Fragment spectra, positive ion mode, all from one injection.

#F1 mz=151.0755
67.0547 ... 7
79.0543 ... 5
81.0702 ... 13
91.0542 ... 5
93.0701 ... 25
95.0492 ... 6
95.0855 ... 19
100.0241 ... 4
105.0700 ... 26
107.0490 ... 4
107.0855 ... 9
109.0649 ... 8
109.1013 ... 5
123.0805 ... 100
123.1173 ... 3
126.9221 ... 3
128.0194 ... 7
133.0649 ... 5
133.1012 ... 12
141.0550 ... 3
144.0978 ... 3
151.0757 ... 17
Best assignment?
The ion is C9H11O2+. May be an in-source fragment. Estimated probability 1.00. Elutes at 3.4 min.
Peak assignments: m/z 67.0547 C5H7+ | m/z 79.0543 C6H7+ | m/z 81.0702 C6H9+ | m/z 91.0542 C7H7+ | m/z 93.0701 C7H9+ | m/z 95.0492 C6H7O+ | m/z 95.0855 C7H11+ | m/z 105.0700 C8H9+ | m/z 107.0490 C7H7O+ | m/z 107.0855 C8H11+ | m/z 109.0649 C7H9O+ | m/z 123.0805 C8H11O+ | m/z 133.0649 C9H9O+ | m/z 151.0757 precursor

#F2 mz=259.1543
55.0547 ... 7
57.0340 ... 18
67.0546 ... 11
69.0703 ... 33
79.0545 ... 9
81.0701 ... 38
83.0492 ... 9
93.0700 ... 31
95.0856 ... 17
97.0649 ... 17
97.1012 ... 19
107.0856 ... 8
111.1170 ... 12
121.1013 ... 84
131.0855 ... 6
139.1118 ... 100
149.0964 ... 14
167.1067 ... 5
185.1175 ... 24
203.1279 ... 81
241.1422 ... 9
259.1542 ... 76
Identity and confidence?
Ion formula probably C13H23O5+. Estimated probability 0.88. Elutes at 3.2 min.
Ranked candidates for C13H22O5 [M+H]+: 10-(oxiran-2-ylmethoxy)-10-oxodecanoic acid, O=C(O)CCCCCCCCC(=O)OCC1CO1: 25% | not listed: 75%
Peak assignments: m/z 55.0547 C4H7+ | m/z 57.0340 C3H5O+ | m/z 67.0546 C5H7+ | m/z 69.0703 C5H9+ | m/z 79.0545 C6H7+ | m/z 81.0701 C6H9+ | m/z 83.0492 C5H7O+ | m/z 93.0700 C7H9+ | m/z 95.0856 C7H11+ | m/z 97.0649 C6H9O+ | m/z 97.1012 C7H13+ | m/z 107.0856 C8H11+ | m/z 111.1170 C8H15+ | m/z 121.1013 C9H13+ | m/z 131.0855 C10H11+ | m/z 139.1118 C9H15O+ | m/z 149.0964 C10H13O+ | m/z 167.1067 C10H15O2+ | m/z 185.1175 C10H17O3+ | m/z 203.1279 C10H19O4+ | m/z 259.1542 precursor

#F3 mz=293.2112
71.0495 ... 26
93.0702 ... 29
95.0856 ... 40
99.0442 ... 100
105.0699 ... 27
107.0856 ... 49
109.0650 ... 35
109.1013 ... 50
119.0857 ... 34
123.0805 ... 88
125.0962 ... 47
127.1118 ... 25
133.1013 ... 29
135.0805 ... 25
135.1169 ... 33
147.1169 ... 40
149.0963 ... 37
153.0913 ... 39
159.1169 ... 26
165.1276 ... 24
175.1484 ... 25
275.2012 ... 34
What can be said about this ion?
The ion is C18H29O3+. Estimated probability 1.00. Elutes at 3.2 min.
Peak assignments: m/z 71.0495 C4H7O+ | m/z 93.0702 C7H9+ | m/z 95.0856 C7H11+ | m/z 99.0442 C5H7O2+ | m/z 105.0699 C8H9+ | m/z 107.0856 C8H11+ | m/z 109.0650 C7H9O+ | m/z 109.1013 C8H13+ | m/z 119.0857 C9H11+ | m/z 123.0805 C8H11O+ | m/z 125.0962 C8H13O+ | m/z 127.1118 C8H15O+ | m/z 133.1013 C10H13+ | m/z 135.0805 C9H11O+ | m/z 135.1169 C10H15+ | m/z 147.1169 C11H15+ | m/z 149.0963 C10H13O+ | m/z 153.0913 C9H13O2+ | m/z 159.1169 C12H15+ | m/z 165.1276 C11H17O+ | m/z 175.1484 C13H19+ | m/z 275.2012 C18H27O2+

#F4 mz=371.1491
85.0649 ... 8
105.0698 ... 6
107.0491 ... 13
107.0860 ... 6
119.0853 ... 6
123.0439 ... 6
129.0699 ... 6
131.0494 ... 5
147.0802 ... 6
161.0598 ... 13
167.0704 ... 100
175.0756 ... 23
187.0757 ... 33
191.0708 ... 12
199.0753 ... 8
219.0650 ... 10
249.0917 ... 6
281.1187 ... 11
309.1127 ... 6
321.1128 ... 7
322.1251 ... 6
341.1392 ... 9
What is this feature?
Ion formula probably C21H23O6+. Estimated probability 0.88. Elutes at 3.2 min.
Peak assignments: m/z 85.0649 C5H9O+ | m/z 105.0698 C8H9+ | m/z 107.0491 C7H7O+ | m/z 107.0860 C8H11+ | m/z 119.0853 C9H11+ | m/z 123.0439 C7H7O2+ | m/z 129.0699 C10H9+ | m/z 131.0494 C9H7O+ | m/z 147.0802 C10H11O+ | m/z 161.0598 C10H9O2+ | m/z 167.0704 C9H11O3+ | m/z 175.0756 C11H11O2+ | m/z 187.0757 C12H11O2+ | m/z 191.0708 C11H11O3+ | m/z 199.0753 C13H11O2+ | m/z 219.0650 C12H11O4+ | m/z 249.0917 C17H13O2+ | m/z 309.1127 C19H17O4+ | m/z 321.1128 C20H17O4+ | m/z 341.1392 C20H21O5+

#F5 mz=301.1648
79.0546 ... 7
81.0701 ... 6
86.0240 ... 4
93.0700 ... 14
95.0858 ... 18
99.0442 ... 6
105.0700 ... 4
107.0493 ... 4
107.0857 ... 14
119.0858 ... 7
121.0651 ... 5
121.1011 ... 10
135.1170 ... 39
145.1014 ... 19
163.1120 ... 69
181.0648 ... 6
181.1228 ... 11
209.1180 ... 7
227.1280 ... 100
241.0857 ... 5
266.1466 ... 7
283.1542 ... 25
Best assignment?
Likely formula C15H24O6 ([M+H]+, ion C15H25O6+). Estimated probability 0.75. Elutes at 3.3 min.
Peak assignments: m/z 79.0546 C6H7+ | m/z 81.0701 C6H9+ | m/z 93.0700 C7H9+ | m/z 95.0858 C7H11+ | m/z 99.0442 C5H7O2+ | m/z 107.0493 C7H7O+ | m/z 107.0857 C8H11+ | m/z 119.0858 C9H11+ | m/z 121.0651 C8H9O+ | m/z 121.1011 C9H13+ | m/z 135.1170 C10H15+ | m/z 145.1014 C11H13+ | m/z 163.1120 C11H15O+ | m/z 181.1228 C11H17O2+ | m/z 209.1180 C12H17O3+ | m/z 227.1280 C12H19O4+ | m/z 283.1542 C15H23O5+

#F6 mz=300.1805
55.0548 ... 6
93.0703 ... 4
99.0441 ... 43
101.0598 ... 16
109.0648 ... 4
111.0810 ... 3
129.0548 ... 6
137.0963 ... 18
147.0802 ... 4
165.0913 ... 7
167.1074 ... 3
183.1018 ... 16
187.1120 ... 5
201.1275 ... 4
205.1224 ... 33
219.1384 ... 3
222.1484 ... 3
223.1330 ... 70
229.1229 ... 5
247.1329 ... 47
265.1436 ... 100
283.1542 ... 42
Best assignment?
The ion is C15H26NO5+. Estimated probability 1.00. Elutes at 3.2 min.
Peak assignments: m/z 55.0548 C4H7+ | m/z 99.0441 C5H7O2+ | m/z 101.0598 C5H9O2+ | m/z 129.0548 C6H9O3+ | m/z 137.0963 C9H13O+ | m/z 147.0802 C10H11O+ | m/z 165.0913 C10H13O2+ | m/z 183.1018 C10H15O3+ | m/z 187.1120 C13H15O+ | m/z 201.1275 C14H17O+ | m/z 205.1224 C13H17O2+ | m/z 223.1330 C13H19O3+ | m/z 229.1229 C15H17O2+ | m/z 247.1329 C15H19O3+ | m/z 265.1436 C15H21O4+ | m/z 283.1542 C15H23O5+

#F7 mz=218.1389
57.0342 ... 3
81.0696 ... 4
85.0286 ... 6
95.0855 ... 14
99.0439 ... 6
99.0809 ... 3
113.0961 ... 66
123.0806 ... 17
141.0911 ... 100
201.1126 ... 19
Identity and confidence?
The ion is C10H20NO4+. Estimated probability 1.00. Elutes at 3.2 min.
Peak assignments: m/z 81.0696 C6H9+ | m/z 85.0286 C4H5O2+ | m/z 95.0855 C7H11+ | m/z 99.0439 C5H7O2+ | m/z 113.0961 C7H13O+ | m/z 123.0806 C8H11O+ | m/z 141.0911 C8H13O2+ | m/z 201.1126 C10H17O4+

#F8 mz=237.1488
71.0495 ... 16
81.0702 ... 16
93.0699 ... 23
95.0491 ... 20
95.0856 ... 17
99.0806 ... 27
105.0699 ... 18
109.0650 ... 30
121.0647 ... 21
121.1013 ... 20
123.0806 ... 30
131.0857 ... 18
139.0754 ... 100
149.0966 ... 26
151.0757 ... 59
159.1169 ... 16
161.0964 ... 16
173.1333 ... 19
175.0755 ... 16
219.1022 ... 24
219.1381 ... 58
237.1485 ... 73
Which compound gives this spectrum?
The ion is C14H21O3+. Estimated probability 1.00. Elutes at 3.3 min.
Peak assignments: m/z 71.0495 C4H7O+ | m/z 81.0702 C6H9+ | m/z 93.0699 C7H9+ | m/z 95.0491 C6H7O+ | m/z 95.0856 C7H11+ | m/z 99.0806 C6H11O+ | m/z 105.0699 C8H9+ | m/z 109.0650 C7H9O+ | m/z 121.0647 C8H9O+ | m/z 121.1013 C9H13+ | m/z 123.0806 C8H11O+ | m/z 131.0857 C10H11+ | m/z 139.0754 C8H11O2+ | m/z 149.0966 C10H13O+ | m/z 151.0757 C9H11O2+ | m/z 159.1169 C12H15+ | m/z 161.0964 C11H13O+ | m/z 173.1333 C13H17+ | m/z 175.0755 C11H11O2+ | m/z 219.1381 C14H19O2+ | m/z 237.1485 precursor

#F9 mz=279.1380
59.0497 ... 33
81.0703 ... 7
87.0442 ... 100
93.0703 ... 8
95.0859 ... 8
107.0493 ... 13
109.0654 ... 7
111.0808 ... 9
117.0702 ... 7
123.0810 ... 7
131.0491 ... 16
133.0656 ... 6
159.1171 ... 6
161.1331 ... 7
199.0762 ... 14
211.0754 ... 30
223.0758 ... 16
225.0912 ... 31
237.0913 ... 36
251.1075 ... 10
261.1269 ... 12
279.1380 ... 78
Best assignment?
The ion is C19H19O2+. Estimated probability 1.00. Elutes at 3.1 min.
Peak assignments: m/z 59.0497 C3H7O+ | m/z 81.0703 C6H9+ | m/z 87.0442 C4H7O2+ | m/z 93.0703 C7H9+ | m/z 95.0859 C7H11+ | m/z 107.0493 C7H7O+ | m/z 109.0654 C7H9O+ | m/z 111.0808 C7H11O+ | m/z 117.0702 C9H9+ | m/z 123.0810 C8H11O+ | m/z 131.0491 C9H7O+ | m/z 133.0656 C9H9O+ | m/z 159.1171 C12H15+ | m/z 199.0762 C13H11O2+ | m/z 211.0754 C14H11O2+ | m/z 223.0758 C15H11O2+ | m/z 225.0912 C15H13O2+ | m/z 237.0913 C16H13O2+ | m/z 251.1075 C17H15O2+ | m/z 261.1269 C19H17O+ | m/z 279.1380 precursor

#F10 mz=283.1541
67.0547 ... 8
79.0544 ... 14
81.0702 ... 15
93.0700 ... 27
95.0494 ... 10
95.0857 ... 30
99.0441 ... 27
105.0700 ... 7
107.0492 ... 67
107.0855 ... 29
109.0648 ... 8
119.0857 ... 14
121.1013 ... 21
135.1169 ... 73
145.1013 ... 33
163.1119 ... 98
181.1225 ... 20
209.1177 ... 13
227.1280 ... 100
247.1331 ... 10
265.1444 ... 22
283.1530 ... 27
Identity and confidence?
The ion is C15H23O5+. Estimated probability 1.00. Elutes at 3.3 min.
Peak assignments: m/z 67.0547 C5H7+ | m/z 79.0544 C6H7+ | m/z 81.0702 C6H9+ | m/z 93.0700 C7H9+ | m/z 95.0494 C6H7O+ | m/z 95.0857 C7H11+ | m/z 99.0441 C5H7O2+ | m/z 105.0700 C8H9+ | m/z 107.0492 C7H7O+ | m/z 107.0855 C8H11+ | m/z 109.0648 C7H9O+ | m/z 119.0857 C9H11+ | m/z 121.1013 C9H13+ | m/z 135.1169 C10H15+ | m/z 145.1013 C11H13+ | m/z 163.1119 C11H15O+ | m/z 181.1225 C11H17O2+ | m/z 209.1177 C12H17O3+ | m/z 227.1280 C12H19O4+ | m/z 247.1331 C15H19O3+ | m/z 265.1444 C15H21O4+ | m/z 283.1530 precursor

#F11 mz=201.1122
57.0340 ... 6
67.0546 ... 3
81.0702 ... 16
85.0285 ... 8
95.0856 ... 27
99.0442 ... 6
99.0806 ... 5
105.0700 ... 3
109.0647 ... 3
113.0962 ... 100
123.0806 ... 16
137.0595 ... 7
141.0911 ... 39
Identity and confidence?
The ion is C10H17O4+. Estimated probability 1.00. Elutes at 3.2 min.
Peak assignments: m/z 57.0340 C3H5O+ | m/z 81.0702 C6H9+ | m/z 85.0285 C4H5O2+ | m/z 95.0856 C7H11+ | m/z 99.0442 C5H7O2+ | m/z 99.0806 C6H11O+ | m/z 113.0962 C7H13O+ | m/z 123.0806 C8H11O+ | m/z 137.0595 C8H9O2+ | m/z 141.0911 C8H13O2+

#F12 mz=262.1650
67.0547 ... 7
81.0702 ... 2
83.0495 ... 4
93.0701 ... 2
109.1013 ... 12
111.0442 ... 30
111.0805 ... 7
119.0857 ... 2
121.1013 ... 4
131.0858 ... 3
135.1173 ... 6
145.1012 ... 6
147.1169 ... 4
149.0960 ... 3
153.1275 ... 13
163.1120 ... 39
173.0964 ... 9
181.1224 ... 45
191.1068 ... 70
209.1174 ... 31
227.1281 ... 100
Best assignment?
Likely formula C12H20O5 ([M+NH4]+, ion C12H24NO5+). Estimated probability 0.99. Elutes at 3.2 min.
Ranked candidates for C12H20O5 [M+NH4]+: 4-Oxododecanedioic acid, O=C(O)CCCCCCCC(=O)CCC(=O)O: 30% | 6-Oxododecanedioic acid, O=C(O)CCCCCC(=O)CCCCC(=O)O: 4% | not listed: 66%
Peak assignments: m/z 67.0547 C5H7+ | m/z 109.1013 C8H13+ | m/z 111.0442 C6H7O2+ | m/z 111.0805 C7H11O+ | m/z 135.1173 C10H15+ | m/z 145.1012 C11H13+ | m/z 147.1169 C11H15+ | m/z 153.1275 C10H17O+ | m/z 163.1120 C11H15O+ | m/z 173.0964 C12H13O+ | m/z 181.1224 C11H17O2+ | m/z 191.1068 C12H15O2+ | m/z 209.1174 C12H17O3+ | m/z 227.1281 C12H19O4+

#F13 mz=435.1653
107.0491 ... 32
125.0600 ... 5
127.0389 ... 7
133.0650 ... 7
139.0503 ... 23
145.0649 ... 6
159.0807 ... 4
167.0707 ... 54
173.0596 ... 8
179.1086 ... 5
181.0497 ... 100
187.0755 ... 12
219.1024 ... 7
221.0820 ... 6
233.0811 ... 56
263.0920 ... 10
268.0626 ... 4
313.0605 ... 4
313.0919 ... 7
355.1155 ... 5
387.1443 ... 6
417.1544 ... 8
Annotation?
Likely formula C22H26O9 ([M+H]+, ion C22H27O9+). Likely class: Furanoid lignans. Estimated probability 0.95. Elutes at 3.1 min.
Ranked candidates for C22H26O9 [M+H]+: Ciwujiatone, COc1cc(C(=O)C2COC(c3cc(OC)c(O)c(OC)c3)C2CO)cc(OC)c1O: 49% | not listed: 51%
Peak assignments: m/z 107.0491 C7H7O+ | m/z 125.0600 C7H9O2+ | m/z 127.0389 C6H7O3+ | m/z 133.0650 C9H9O+ | m/z 145.0649 C10H9O+ | m/z 159.0807 C11H11O+ | m/z 167.0707 C9H11O3+ | m/z 173.0596 C11H9O2+ | m/z 181.0497 C9H9O4+ | m/z 187.0755 C12H11O2+ | m/z 219.1024 C13H15O3+ | m/z 221.0820 C12H13O4+ | m/z 233.0811 C13H13O4+ | m/z 263.0920 C14H15O5+ | m/z 313.0919 C14H17O8+ | m/z 387.1443 C21H23O7+ | m/z 417.1544 C22H25O8+

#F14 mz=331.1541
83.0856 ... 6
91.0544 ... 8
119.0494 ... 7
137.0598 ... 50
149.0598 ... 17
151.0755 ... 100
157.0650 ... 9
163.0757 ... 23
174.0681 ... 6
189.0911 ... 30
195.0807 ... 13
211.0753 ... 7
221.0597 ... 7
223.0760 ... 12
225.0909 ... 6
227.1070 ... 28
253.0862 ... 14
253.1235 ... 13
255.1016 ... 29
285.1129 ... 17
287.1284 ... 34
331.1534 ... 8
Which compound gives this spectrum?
The ion is C19H23O5+. Estimated probability 1.00. Elutes at 3.2 min.
Peak assignments: m/z 83.0856 C6H11+ | m/z 91.0544 C7H7+ | m/z 119.0494 C8H7O+ | m/z 137.0598 C8H9O2+ | m/z 149.0598 C9H9O2+ | m/z 151.0755 C9H11O2+ | m/z 157.0650 C11H9O+ | m/z 163.0757 C10H11O2+ | m/z 189.0911 C12H13O2+ | m/z 195.0807 C14H11O+ | m/z 211.0753 C14H11O2+ | m/z 225.0909 C15H13O2+ | m/z 227.1070 C15H15O2+ | m/z 253.0862 C16H13O3+ | m/z 253.1235 C17H17O2+ | m/z 255.1016 C16H15O3+ | m/z 285.1129 C17H17O4+ | m/z 287.1284 C17H19O4+ | m/z 331.1534 precursor

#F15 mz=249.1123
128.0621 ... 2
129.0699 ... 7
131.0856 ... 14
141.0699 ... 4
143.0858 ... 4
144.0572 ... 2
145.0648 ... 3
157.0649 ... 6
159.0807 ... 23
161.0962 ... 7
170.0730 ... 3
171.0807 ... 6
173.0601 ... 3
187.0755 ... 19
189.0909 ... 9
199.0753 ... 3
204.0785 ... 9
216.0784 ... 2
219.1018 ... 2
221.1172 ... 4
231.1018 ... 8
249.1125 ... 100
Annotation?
The ion is C14H17O4+. Estimated probability 1.00. Elutes at 3.1 min.
Peak assignments: m/z 129.0699 C10H9+ | m/z 131.0856 C10H11+ | m/z 141.0699 C11H9+ | m/z 143.0858 C11H11+ | m/z 144.0572 C10H8O+• | m/z 145.0648 C10H9O+ | m/z 157.0649 C11H9O+ | m/z 159.0807 C11H11O+ | m/z 161.0962 C11H13O+ | m/z 170.0730 C12H10O+• | m/z 171.0807 C12H11O+ | m/z 173.0601 C11H9O2+ | m/z 187.0755 C12H11O2+ | m/z 189.0909 C12H13O2+ | m/z 199.0753 C13H11O2+ | m/z 204.0785 C12H12O3+• | m/z 216.0784 C13H12O3+• | m/z 219.1018 C13H15O3+ | m/z 221.1172 C13H17O3+ | m/z 231.1018 C14H15O3+ | m/z 249.1125 precursor

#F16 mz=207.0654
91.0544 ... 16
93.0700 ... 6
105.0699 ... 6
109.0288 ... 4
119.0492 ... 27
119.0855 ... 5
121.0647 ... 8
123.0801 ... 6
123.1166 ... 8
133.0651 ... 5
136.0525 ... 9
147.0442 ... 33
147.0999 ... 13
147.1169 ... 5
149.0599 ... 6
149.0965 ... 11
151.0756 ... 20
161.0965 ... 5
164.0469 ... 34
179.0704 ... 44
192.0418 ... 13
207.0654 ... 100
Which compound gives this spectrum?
The ion is C11H11O4+. Estimated probability 1.00. Elutes at 3.3 min.
Peak assignments: m/z 91.0544 C7H7+ | m/z 93.0700 C7H9+ | m/z 105.0699 C8H9+ | m/z 109.0288 C6H5O2+ | m/z 119.0492 C8H7O+ | m/z 119.0855 C9H11+ | m/z 121.0647 C8H9O+ | m/z 123.0801 C8H11O+ | m/z 133.0651 C9H9O+ | m/z 136.0525 C8H8O2+• | m/z 147.0442 C9H7O2+ | m/z 149.0599 C9H9O2+ | m/z 151.0756 C9H11O2+ | m/z 164.0469 C9H8O3+• | m/z 179.0704 C10H11O3+ | m/z 192.0418 C10H8O4+• | m/z 207.0654 precursor

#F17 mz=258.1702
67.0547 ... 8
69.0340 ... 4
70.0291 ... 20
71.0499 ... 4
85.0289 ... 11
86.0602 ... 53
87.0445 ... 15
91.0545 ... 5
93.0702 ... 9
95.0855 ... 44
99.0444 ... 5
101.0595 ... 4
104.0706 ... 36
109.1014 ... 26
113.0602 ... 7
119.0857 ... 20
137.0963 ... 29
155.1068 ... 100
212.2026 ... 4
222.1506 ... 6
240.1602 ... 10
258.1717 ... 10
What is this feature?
Likely formula C13H23NO4 ([M+H]+, ion C13H24NO4+). Estimated probability 0.88. Elutes at 3.3 min.
Peak assignments: m/z 67.0547 C5H7+ | m/z 69.0340 C4H5O+ | m/z 70.0291 C3H4NO+ | m/z 85.0289 C4H5O2+ | m/z 86.0602 C4H8NO+ | m/z 87.0445 C4H7O2+ | m/z 91.0545 C7H7+ | m/z 93.0702 C7H9+ | m/z 95.0855 C7H11+ | m/z 99.0444 C5H7O2+ | m/z 104.0706 C4H10NO2+ | m/z 109.1014 C8H13+ | m/z 113.0602 C6H9O2+ | m/z 119.0857 C9H11+ | m/z 137.0963 C9H13O+ | m/z 155.1068 C9H15O2+ | m/z 240.1602 C13H22NO3+ | m/z 258.1717 precursor

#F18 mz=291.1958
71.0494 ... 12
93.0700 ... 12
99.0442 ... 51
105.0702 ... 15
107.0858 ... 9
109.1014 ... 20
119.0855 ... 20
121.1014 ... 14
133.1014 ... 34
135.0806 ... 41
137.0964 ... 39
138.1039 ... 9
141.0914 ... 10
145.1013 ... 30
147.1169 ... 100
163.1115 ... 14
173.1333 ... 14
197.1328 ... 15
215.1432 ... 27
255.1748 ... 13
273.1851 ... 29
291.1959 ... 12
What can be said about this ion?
The ion is C18H27O3+. Estimated probability 1.00. Elutes at 3.3 min.
Peak assignments: m/z 71.0494 C4H7O+ | m/z 93.0700 C7H9+ | m/z 99.0442 C5H7O2+ | m/z 105.0702 C8H9+ | m/z 107.0858 C8H11+ | m/z 109.1014 C8H13+ | m/z 119.0855 C9H11+ | m/z 121.1014 C9H13+ | m/z 133.1014 C10H13+ | m/z 135.0806 C9H11O+ | m/z 137.0964 C9H13O+ | m/z 141.0914 C8H13O2+ | m/z 145.1013 C11H13+ | m/z 147.1169 C11H15+ | m/z 163.1115 C11H15O+ | m/z 173.1333 C13H17+ | m/z 197.1328 C15H17+ | m/z 215.1432 C15H19O+ | m/z 255.1748 C18H23O+ | m/z 273.1851 C18H25O2+ | m/z 291.1959 precursor

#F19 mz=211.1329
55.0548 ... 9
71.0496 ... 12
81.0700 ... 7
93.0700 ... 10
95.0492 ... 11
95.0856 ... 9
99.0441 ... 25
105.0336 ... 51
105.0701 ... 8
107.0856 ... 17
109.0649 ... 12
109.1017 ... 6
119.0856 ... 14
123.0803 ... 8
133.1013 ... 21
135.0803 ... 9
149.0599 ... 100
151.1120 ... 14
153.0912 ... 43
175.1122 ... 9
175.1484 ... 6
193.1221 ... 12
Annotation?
The ion is C12H19O3+. Estimated probability 1.00. Elutes at 3.2 min.
Peak assignments: m/z 55.0548 C4H7+ | m/z 71.0496 C4H7O+ | m/z 81.0700 C6H9+ | m/z 93.0700 C7H9+ | m/z 95.0492 C6H7O+ | m/z 95.0856 C7H11+ | m/z 99.0441 C5H7O2+ | m/z 105.0336 C7H5O+ | m/z 105.0701 C8H9+ | m/z 107.0856 C8H11+ | m/z 109.0649 C7H9O+ | m/z 109.1017 C8H13+ | m/z 119.0856 C9H11+ | m/z 123.0803 C8H11O+ | m/z 133.1013 C10H13+ | m/z 135.0803 C9H11O+ | m/z 149.0599 C9H9O2+ | m/z 151.1120 C10H15O+ | m/z 153.0912 C9H13O2+ | m/z 175.1122 C12H15O+ | m/z 193.1221 C12H17O2+

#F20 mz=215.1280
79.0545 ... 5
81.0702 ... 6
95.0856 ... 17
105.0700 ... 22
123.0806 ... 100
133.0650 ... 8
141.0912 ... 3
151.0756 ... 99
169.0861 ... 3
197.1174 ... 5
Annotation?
The ion is C11H19O4+. Likely class: Fatty Acyls. Estimated probability 1.00. Elutes at 3.3 min.
Peak assignments: m/z 79.0545 C6H7+ | m/z 81.0702 C6H9+ | m/z 95.0856 C7H11+ | m/z 105.0700 C8H9+ | m/z 123.0806 C8H11O+ | m/z 133.0650 C9H9O+ | m/z 151.0756 C9H11O2+ | m/z 197.1174 C11H17O3+

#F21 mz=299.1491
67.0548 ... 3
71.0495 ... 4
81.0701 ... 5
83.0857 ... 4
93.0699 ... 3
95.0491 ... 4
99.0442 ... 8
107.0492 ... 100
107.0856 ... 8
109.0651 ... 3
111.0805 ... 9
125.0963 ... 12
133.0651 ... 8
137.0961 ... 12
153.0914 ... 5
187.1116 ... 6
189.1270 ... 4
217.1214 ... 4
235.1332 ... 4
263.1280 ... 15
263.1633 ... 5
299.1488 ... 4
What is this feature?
Likely formula C15H22O6 ([M+H]+, ion C15H23O6+). Estimated probability 0.80. Elutes at 3.4 min.
Ranked candidates for C15H22O6 [M+H]+: OCC1OC(CCCc2ccc(O)cc2)C(O)C(O)C1O: 7% | 2-[2-hydroxy-4-(4-hydroxyphenyl)butyl]oxane-3,4,5-triol, Oc1ccc(CCC(O)CC2OCC(O)C(O)C2O)cc1: 3% | 2-[2-hydroxy-4-(2-hydroxyphenyl)butyl]oxane-3,4,5-triol, Oc1ccccc1CCC(O)CC1OCC(O)C(O)C1O: 3% | not listed: 87%
Peak assignments: m/z 71.0495 C4H7O+ | m/z 81.0701 C6H9+ | m/z 83.0857 C6H11+ | m/z 99.0442 C5H7O2+ | m/z 107.0492 C7H7O+ | m/z 107.0856 C8H11+ | m/z 111.0805 C7H11O+ | m/z 125.0963 C8H13O+ | m/z 133.0651 C9H9O+ | m/z 137.0961 C9H13O+ | m/z 153.0914 C9H13O2+ | m/z 187.1116 C13H15O+ | m/z 235.1332 C14H19O3+ | m/z 263.1280 C15H19O4+ | m/z 299.1488 precursor

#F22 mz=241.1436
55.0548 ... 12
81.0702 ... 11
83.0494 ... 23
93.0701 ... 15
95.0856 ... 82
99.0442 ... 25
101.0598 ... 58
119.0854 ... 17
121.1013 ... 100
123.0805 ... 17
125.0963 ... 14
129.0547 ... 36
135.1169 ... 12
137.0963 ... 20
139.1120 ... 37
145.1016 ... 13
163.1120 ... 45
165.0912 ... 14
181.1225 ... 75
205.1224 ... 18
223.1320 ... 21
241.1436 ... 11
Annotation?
The ion is C13H21O4+. Estimated probability 0.99. Elutes at 3.1 min.
Peak assignments: m/z 55.0548 C4H7+ | m/z 81.0702 C6H9+ | m/z 83.0494 C5H7O+ | m/z 93.0701 C7H9+ | m/z 95.0856 C7H11+ | m/z 99.0442 C5H7O2+ | m/z 101.0598 C5H9O2+ | m/z 119.0854 C9H11+ | m/z 121.1013 C9H13+ | m/z 123.0805 C8H11O+ | m/z 125.0963 C8H13O+ | m/z 129.0547 C6H9O3+ | m/z 135.1169 C10H15+ | m/z 137.0963 C9H13O+ | m/z 139.1120 C9H15O+ | m/z 145.1016 C11H13+ | m/z 163.1120 C11H15O+ | m/z 165.0912 C10H13O2+ | m/z 181.1225 C11H17O2+ | m/z 205.1224 C13H17O2+ | m/z 241.1436 precursor

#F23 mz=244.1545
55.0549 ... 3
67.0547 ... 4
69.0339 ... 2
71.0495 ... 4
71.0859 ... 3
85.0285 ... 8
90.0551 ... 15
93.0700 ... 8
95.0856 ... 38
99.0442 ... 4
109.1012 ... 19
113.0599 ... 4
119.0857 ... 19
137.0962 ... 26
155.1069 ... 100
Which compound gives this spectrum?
The ion is C12H22NO4+. Estimated probability 1.00. Elutes at 3.3 min.
Peak assignments: m/z 71.0495 C4H7O+ | m/z 85.0285 C4H5O2+ | m/z 90.0551 C3H8NO2+ | m/z 93.0700 C7H9+ | m/z 95.0856 C7H11+ | m/z 109.1012 C8H13+ | m/z 113.0599 C6H9O2+ | m/z 119.0857 C9H11+ | m/z 137.0962 C9H13O+ | m/z 155.1069 C9H15O2+

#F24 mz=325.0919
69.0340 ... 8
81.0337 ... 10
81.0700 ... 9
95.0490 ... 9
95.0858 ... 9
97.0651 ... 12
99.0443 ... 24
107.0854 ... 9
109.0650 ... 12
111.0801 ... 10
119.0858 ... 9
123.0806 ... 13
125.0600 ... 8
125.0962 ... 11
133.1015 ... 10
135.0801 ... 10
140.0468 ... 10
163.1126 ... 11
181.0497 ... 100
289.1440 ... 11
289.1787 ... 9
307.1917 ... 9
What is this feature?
The ion is C15H17O8+. Estimated probability 0.94. Elutes at 3.1 min.
Peak assignments: m/z 69.0340 C4H5O+ | m/z 81.0337 C5H5O+ | m/z 81.0700 C6H9+ | m/z 95.0490 C6H7O+ | m/z 95.0858 C7H11+ | m/z 97.0651 C6H9O+ | m/z 99.0443 C5H7O2+ | m/z 107.0854 C8H11+ | m/z 109.0650 C7H9O+ | m/z 111.0801 C7H11O+ | m/z 119.0858 C9H11+ | m/z 123.0806 C8H11O+ | m/z 125.0600 C7H9O2+ | m/z 125.0962 C8H13O+ | m/z 133.1015 C10H13+ | m/z 135.0801 C9H11O+ | m/z 163.1126 C11H15O+ | m/z 181.0497 C9H9O4+

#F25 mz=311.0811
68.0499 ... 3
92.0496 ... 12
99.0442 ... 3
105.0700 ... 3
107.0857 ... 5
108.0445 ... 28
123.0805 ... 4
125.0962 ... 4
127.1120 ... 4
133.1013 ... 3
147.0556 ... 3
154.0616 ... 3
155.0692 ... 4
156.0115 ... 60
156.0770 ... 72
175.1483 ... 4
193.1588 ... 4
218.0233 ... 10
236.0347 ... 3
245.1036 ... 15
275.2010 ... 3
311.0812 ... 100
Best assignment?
Tentative: Sulfadimethoxine (C12H14N4O4S, [M+H]+), Nc1ccc(S(=O)(=O)Nc2cc(OC)nc(OC)n2)cc1, or a close isomer. The spectrum does not separate it from Sulfadoxine (COc1ncnc(NS(=O)(=O)c2ccc(N)cc2)c1OC). Compound class: Benzenoids / Benzene and substituted derivatives. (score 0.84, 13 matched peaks). Elutes at 3.3 min.
Peak assignments: m/z 92.0496 C6H6N+ | m/z 108.0445 C6H6NO+ | m/z 154.0616 C6H8N3O2+ | m/z 156.0115 C6H6NO2S+ | m/z 156.0770 C6H10N3O2+ | m/z 218.0233 C6H8N3O4S+ | m/z 245.1036 C12H13N4O2+ | m/z 311.0812 precursor

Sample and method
Organism or sample type: Homo sapiens
MS platform: Q Exactive
Material: skin swab
Study: Pharm vs Control Skin study
